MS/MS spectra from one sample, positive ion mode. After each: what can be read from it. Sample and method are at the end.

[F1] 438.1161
strong (>30%): 126.0106 [C6H5ClN+] 144.0210 [C6H7ClNO+] 306.0735 [C12H17ClNO6+]
medium (5-30%): 73.0291 [C3H5O2+] 85.0290 [C4H5O2+]
weak (<5%): 61.0291 69.0343 [C4H5O+] 97.0288 [C5H5O2+] 127.0181 127.0388 [C6H7O3+]
Likely formula C17H24ClNO10 ([M+H]+, ion C17H25ClNO10+). Likely class: Organooxygen compounds. (p = 0.99). Energy setting: 27.5.
Possible structures for C17H24ClNO10 [M+H]+ (probability): OC1COC(OCC2OC(OCc3ccc(Cl)nc3)C(O)C(O)C2O)C(O)C1O (in silico) 0.20; other 0.80

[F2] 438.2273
strong (>30%): 124.0395 [C6H6NO2+]
medium (5-30%): 438.2285 [C26H32NO5+ (precursor)]
weak (<5%): 80.0501 96.0449
Likely formula C26H31NO5 ([M+H]+, ion C26H32NO5+). Likely class: Prenol lipids. (p = 0.99). Energy setting: 27.5.
Possible structures for C26H31NO5 [M+H]+ (probability): C=C1CCC2C(C)(COC(=O)c3cccnc3)C(O)CCC2(C)C1C=CC1=CCOC1=O 0.19; C=C1CCC2C(C)(CO)C(OC(=O)c3cccnc3)CCC2(C)C1CC=C1C=COC1=O 0.04; CC1=CCCC2C(C)(C=CC3=CC(=O)OC3)C(C)C(O)C(OC(=O)c3cccnc3)C12C (in silico) 0.03; other 0.74

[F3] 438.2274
strong (>30%): 124.0394 [C6H6NO2+]
medium (5-30%): 438.2275 [C26H32NO5+ (precursor)]
weak (<5%): 69.0342 80.0501 105.0702 106.0291 145.1011 157.1013 187.1480 297.1846
Likely formula C26H31NO5 ([M+H]+, ion C26H32NO5+). (p = 0.93). Energy setting: 27.5.
Possible structures for C26H31NO5 [M+H]+ (probability): C=C1CCC2C(C)(COC(=O)c3cccnc3)C(O)CCC2(C)C1C=CC1=CCOC1=O 0.19; C=C1CCC2C(C)(CO)C(OC(=O)c3cccnc3)CCC2(C)C1CC=C1C=COC1=O 0.04; CC1=CCCC2C(C)(C=CC3=CC(=O)OC3)C(C)C(O)C(OC(=O)c3cccnc3)C12C (in silico) 0.03; other 0.74

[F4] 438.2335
strong (>30%): 71.0863 [C5H11+] 99.0809 [C6H11O+] 155.0855 [C12H11+] 173.1537 [C10H21O2+]
medium (5-30%): 81.0341 [C5H5O+] 85.0290 [C4H5O2+] 87.0084 [C3H3O3+] 97.0288 [C5H5O2+] 127.0390 [C6H7O3+] 129.1274 [C8H17O+]
Likely formula C19H32O10 ([M+NH4]+, ion C19H36NO10+). (p = 0.95). Energy setting: 27.5.

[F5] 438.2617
strong (>30%): 62.0608 [C2H8NO+] 297.2421 [C18H33O3+]
medium (5-30%): 69.0708 [C5H9+] 79.0549 [C6H7+] 81.0704 [C6H9+] 83.0861 [C6H11+] 95.0861 [C7H11+] 98.9847 [H4O4P+] 121.1014 [C9H13+] 266.2478 [C17H32NO+]
Level 3: LPE 15:1 | C20H40NO7P | [M+H]+. Energy setting: 27.5.

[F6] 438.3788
strong (>30%): 57.0707 [C4H9+] 71.0863 [C5H11+] 85.1018 [C6H13+] 89.0603 133.0859 239.1487 [C10H23O6+]
medium (5-30%): 69.0705 [C5H9+] 99.1172 [C7H15+] 177.1120 421.3519 [C23H49O6+ (NH3 lost)]
Likely formula C23H48O6 ([M+NH4]+, ion C23H52NO6+). Likely class: Organooxygen compounds. (p = 0.99). Energy setting: 27.5.
Possible structures for C23H48O6 [M+NH4]+ (probability): 2-[2-[2-[2-(2-tridecoxyethoxy)ethoxy]ethoxy]ethoxy]ethanol, CCCCCCCCCCCCCOCCOCCOCCOCCOCCO 0.30; other 0.70

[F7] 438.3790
strong (>30%): 57.0708 [C4H9+] 71.0863 [C5H11+] 85.1019 [C6H13+] 89.0603 133.0860 239.1490 [C10H23O6+] 421.3528 [C23H49O6+ (NH3 lost)]
medium (5-30%): 69.0707 [C5H9+] 113.1328 [C8H17+] 177.1122
Likely formula C23H48O6 ([M+NH4]+, ion C23H52NO6+). Likely class: Organooxygen compounds. (p = 0.99). Energy setting: 27.5.
Possible structures for C23H48O6 [M+NH4]+ (probability): 2-[2-[2-[2-(2-tridecoxyethoxy)ethoxy]ethoxy]ethoxy]ethanol, CCCCCCCCCCCCCOCCOCCOCCOCCOCCO 0.30; other 0.70

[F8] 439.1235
strong (>30%): 151.0390 [C8H7O3+]
medium (5-30%): 85.0289 [C4H5O2+] 169.0495 [C8H9O4+] 439.1205 [C20H23O11+ (precursor)]
weak (<5%): 65.0395 81.0342 152.0423 190.9809 217.0497 [C12H9O4+] 253.0711
Likely formula C20H22O11 ([M+H]+, ion C20H23O11+). Likely class: Tannins. (p = 0.94). Energy setting: 27.5.
Possible structures for C20H22O11 [M+H]+ (probability): COc1cc(C(=O)OCC2OC(Oc3cc(O)cc(O)c3)C(O)C(O)C2O)ccc1O 0.24; COc1cc(C(=O)OCC2OC(Oc3c(C)occc3=O)C(O)C(O)C2O)ccc1O (in silico) 0.15; other 0.61

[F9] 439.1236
strong (>30%): 151.0390 [C8H7O3+]
medium (5-30%): 169.0495 217.0494 [C12H9O4+]
weak (<5%): 81.0341 [C5H5O+] 83.0498 85.0291 [C4H5O2+] 91.0548 [C7H7+] 109.0285 [C6H5O2+] 152.0422 193.0500
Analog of aloenin (COc1cc(-c2c(C)cc(O)cc2OC2OC(CO)C(O)C(O)C2O)oc(=O)c1); mass difference +27.9949, +CO. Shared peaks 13, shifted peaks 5. Ion C20H23O11+, neutral C20H22O11. The formula is firmer than the structure. Energy setting: 27.5.

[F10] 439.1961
strong (>30%): 133.1012 [C10H13+] 137.0961 [C9H13O+] 191.1430 [C13H19O+]
medium (5-30%): 105.0703 [C8H9+] 107.0859 [C8H11+] 109.1014 [C8H13+] 121.1015 [C9H13+] 135.0806 [C9H11O+] 149.1323 [C11H17+] 173.1330 [C13H17+]
Composition C22H31O9+; not identified further. (p = 0.94). Energy setting: 27.5.

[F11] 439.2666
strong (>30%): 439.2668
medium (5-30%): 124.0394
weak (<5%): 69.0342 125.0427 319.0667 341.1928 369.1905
Unknown. Energy setting: 27.5.

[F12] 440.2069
strong (>30%): 232.0603 [C12H10NO4+] 408.1802 [C24H26NO5+ (CH4O lost)]
medium (5-30%): 136.0757 [C8H10NO+] 204.0654 [C11H10NO3+] 205.0496 [C11H9O4+] 304.1177 [C16H18NO5+] 336.1225 [C20H18NO4+] 409.1835 440.2067 [C25H30NO6+ (precursor)]
weak (<5%): 184.1333 [C10H18NO2+]
Composition C25H30NO6+; not identified further. (p = 0.98). Energy setting: 27.5.

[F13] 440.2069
strong (>30%): 232.0603 [C12H10NO4+] 408.1803 [C24H26NO5+ (CH4O lost)]
medium (5-30%): 131.0492 [C9H7O+] 136.0755 [C8H10NO+] 204.0655 [C11H10NO3+] 205.0496 [C11H9O4+] 268.0086 336.1224 [C20H18NO4+] 409.1836 440.2057 [C25H30NO6+ (precursor)]
Likely formula C25H29NO6 ([M+H]+, ion C25H30NO6+). (p = 0.98). Energy setting: 27.5.

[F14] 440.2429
strong (>30%): 124.0394 [C6H6NO2+]
medium (5-30%): 440.2428 [C26H34NO5+ (precursor)]
weak (<5%): 80.0501 96.0449
Composition C26H34NO5+; not identified further. (p = 0.96). Energy setting: 27.5.

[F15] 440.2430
strong (>30%): 124.0394 [C6H6NO2+] 440.2427 [C26H34NO5+ (precursor)]
medium (5-30%): 95.0860 [C7H11+] 119.0857 [C9H11+]
weak (<5%): 93.0704 [C7H9+] 105.0702 [C8H9+] 107.0858 [C8H11+] 121.1013 [C9H13+] 133.1012 [C10H13+] 159.1167 [C12H15+]
Level 4: C26H33NO5 | [M+H]+. Energy setting: 27.5.

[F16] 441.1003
strong (>30%): 397.1104 [C16H22NaO10+ (CO2 lost)] 441.0999 [C17H22NaO12+ (precursor)]
medium (5-30%): 192.0392 [C8H9NaO4+•] 193.0470 [C8H10NaO4+] 355.0995 [C14H20NaO9+ (C3H2O3 lost)]
weak (<5%): 70.0658 177.0156 [C7H6NaO4+] 227.0528 [C8H12NaO6+] 271.0429 [C9H12NaO8+] 398.1124
Likely formula C17H22O12 ([M+Na]+, ion C17H22NaO12+). Likely class: Organooxygen compounds. (p = 0.98). Energy setting: 27.5.
Possible structures for C17H22O12 [M+Na]+ (probability): COc1cc(O)cc(OC)c1OC1OC(COC(=O)CC(=O)O)C(O)C(O)C1O (in silico) 0.13; COc1cc(OC2OC(COC(=O)CC(=O)O)C(O)C(O)C2O)cc(OC)c1O (in silico) 0.11; other 0.76

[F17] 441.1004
strong (>30%): 397.1105 [C16H22NaO10+ (CO2 lost)] 441.1002 [C17H22NaO12+ (precursor)]
medium (5-30%): 192.0393 [C8H9NaO4+•] 193.0471 [C8H10NaO4+]
weak (<5%): 127.0003 [C3H4NaO4+] 177.0161 [C7H6NaO4+] 227.0531 [C8H12NaO6+] 271.0422 [C9H12NaO8+] 355.1008 [C14H20NaO9+ (C3H2O3 lost)] 398.1130
Likely formula C17H22O12 ([M+Na]+, ion C17H22NaO12+). Likely class: Organooxygen compounds. (p = 0.99). Energy setting: 27.5.
Possible structures for C17H22O12 [M+Na]+ (probability): COc1cc(O)cc(OC)c1OC1OC(COC(=O)CC(=O)O)C(O)C(O)C1O (in silico) 0.13; COc1cc(OC2OC(COC(=O)CC(=O)O)C(O)C(O)C2O)cc(OC)c1O (in silico) 0.11; other 0.76

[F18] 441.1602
strong (>30%): 71.0499 [C4H7O+] 83.0497 [C5H7O+] 85.0290 [C4H5O2+]
medium (5-30%): 57.0344 [C3H5O+] 69.0343 [C4H5O+] 81.0341 [C5H5O+] 97.0289 [C5H5O2+] 111.0443 [C6H7O2+] 129.0547 [C6H9O3+] 151.0751 [C9H11O2+]
Composition C17H29O13+; not identified further. Likely class: Organooxygen compounds. (p = 0.98). Energy setting: 27.5.

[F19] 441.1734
strong (>30%): 397.1837 [C18H30NaO8+ (CO2 lost)] 423.1625 [C19H28NaO9+ (H2O lost)] 441.1729 [C19H30NaO10+ (precursor)]
medium (5-30%): 127.0159 [C7H4NaO+] 139.0155 153.0313 289.0530 [C9H14NaO9+] 355.1718 357.1163 [C14H22NaO9+ (C5H8O lost)] 379.1715
Likely formula C19H30O10 ([M+Na]+, ion C19H30NaO10+). (p = 0.99). Energy setting: 27.5.

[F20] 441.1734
strong (>30%): 397.1837 [C18H30NaO8+ (CO2 lost)] 423.1625 [C19H28NaO9+ (H2O lost)] 441.1729 [C19H30NaO10+ (precursor)]
medium (5-30%): 127.0159 [C7H4NaO+] 139.0155 153.0313 289.0530 [C9H14NaO9+] 355.1718 357.1163 [C14H22NaO9+ (C5H8O lost)] 379.1715
Likely formula C19H30O10 ([M+Na]+, ion C19H30NaO10+). (p = 0.99). Energy setting: 27.5.

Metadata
Organism listed for the study: Scutellaria barbata
MS platform: Q Exactive
Data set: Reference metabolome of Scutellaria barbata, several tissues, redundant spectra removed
